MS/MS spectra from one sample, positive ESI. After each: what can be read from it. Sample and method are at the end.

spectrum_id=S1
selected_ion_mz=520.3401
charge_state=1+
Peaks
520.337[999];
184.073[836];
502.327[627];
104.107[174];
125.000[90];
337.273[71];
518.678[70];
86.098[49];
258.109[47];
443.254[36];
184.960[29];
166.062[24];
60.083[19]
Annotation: Fragments are those of a lysophosphatidylcholine. Mass fits LPC 18:2, C26H50NO7P, as [M+H]+. Retention 1.3 min.

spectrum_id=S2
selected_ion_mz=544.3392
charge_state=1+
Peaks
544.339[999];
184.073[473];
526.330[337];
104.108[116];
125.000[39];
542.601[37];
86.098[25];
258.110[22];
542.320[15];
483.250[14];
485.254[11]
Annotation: Level 3: LPC 20:4 | C28H50NO7P | [M+H]+. Retention 1.4 min.

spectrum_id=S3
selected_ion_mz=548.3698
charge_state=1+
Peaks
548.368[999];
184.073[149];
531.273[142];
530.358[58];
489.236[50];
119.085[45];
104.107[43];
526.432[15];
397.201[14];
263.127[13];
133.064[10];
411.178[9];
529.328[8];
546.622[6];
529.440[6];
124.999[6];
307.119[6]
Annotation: Level 3: LPC 20:2 | C28H54NO7P | [M+H]+. The chain is known only by its carbons and double bonds. Retention 2.0 min.

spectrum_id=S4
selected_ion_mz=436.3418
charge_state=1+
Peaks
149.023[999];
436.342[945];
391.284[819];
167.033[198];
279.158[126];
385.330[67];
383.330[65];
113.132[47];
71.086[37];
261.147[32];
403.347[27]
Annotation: Ion C26H46NO4+, likely [M+NH4]+ of C26H42O4; structure open. Retention 3.5 min.

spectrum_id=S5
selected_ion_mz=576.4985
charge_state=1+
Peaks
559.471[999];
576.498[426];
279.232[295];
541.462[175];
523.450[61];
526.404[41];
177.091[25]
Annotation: Composition C36H66NO4+; not identified further. Retention 4.3 min.

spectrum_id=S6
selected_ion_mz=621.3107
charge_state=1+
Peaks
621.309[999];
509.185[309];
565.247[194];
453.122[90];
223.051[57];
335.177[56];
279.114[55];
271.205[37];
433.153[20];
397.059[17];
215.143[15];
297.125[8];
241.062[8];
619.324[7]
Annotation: Ion C33H51O7P2+, likely [M+H]+ of C33H50O7P2; structure open. Class: Benzene and substituted derivatives. Retention 4.9 min.
Ranked candidates for C33H50O7P2 [M+H]+: CC(C)(C)c1ccc(OP2OCC3(CO2)COP(=O)(Oc2ccc(C(C)(C)C)cc2C(C)(C)C)OC3)c(C(C)(C)C)c1: 30%; CC(C)(C)c1ccc(OP2(=O)OCC3(CO2)COP(=O)(c2ccc(C(C)(C)C)cc2C(C)(C)C)OC3)c(C(C)(C)C)c1 (in silico): 4%; other: 66%

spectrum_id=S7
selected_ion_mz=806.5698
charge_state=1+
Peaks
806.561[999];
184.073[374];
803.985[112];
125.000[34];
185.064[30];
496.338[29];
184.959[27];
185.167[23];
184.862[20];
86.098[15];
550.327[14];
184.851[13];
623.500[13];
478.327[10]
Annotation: phosphatidylcholine; PC 38:6; C46H80NO8P; [M+H]+. Retention 6.2 min.

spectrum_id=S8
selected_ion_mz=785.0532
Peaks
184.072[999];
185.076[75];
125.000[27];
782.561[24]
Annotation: No confident match or formula. Retention 6.9 min.

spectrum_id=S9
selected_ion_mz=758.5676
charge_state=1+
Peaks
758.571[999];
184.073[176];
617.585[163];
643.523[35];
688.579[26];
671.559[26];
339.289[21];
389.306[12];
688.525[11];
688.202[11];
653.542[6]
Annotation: Lipid: PC 34:2 (C42H80NO8P, [M+H]+). Retention 8.1 min.

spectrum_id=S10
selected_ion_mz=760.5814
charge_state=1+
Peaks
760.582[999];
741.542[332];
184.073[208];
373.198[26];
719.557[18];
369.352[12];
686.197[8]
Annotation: PC 34:1, C42H82NO8P, [M+H]+; phosphatidylcholine by its class-specific fragments. Only the total of carbons and double bonds is known. Retention 8.2 min.

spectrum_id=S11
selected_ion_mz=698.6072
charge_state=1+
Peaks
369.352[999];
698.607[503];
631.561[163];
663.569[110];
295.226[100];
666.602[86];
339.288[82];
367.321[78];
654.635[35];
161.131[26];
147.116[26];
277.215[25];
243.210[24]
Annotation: Ion C45H80NO4+, likely [M+NH4]+ of C45H76O4; structure open. Retention 8.5 min.

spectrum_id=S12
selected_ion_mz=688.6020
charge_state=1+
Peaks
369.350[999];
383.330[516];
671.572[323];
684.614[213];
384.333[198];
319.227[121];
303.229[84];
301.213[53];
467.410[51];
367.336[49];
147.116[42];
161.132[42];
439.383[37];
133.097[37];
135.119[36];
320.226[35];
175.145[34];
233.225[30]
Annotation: Level 3: CE 20:5 | C47H74O2 | [M+NH4]+. Retention 9.2 min.

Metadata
Run type: pooled QC
Dataset: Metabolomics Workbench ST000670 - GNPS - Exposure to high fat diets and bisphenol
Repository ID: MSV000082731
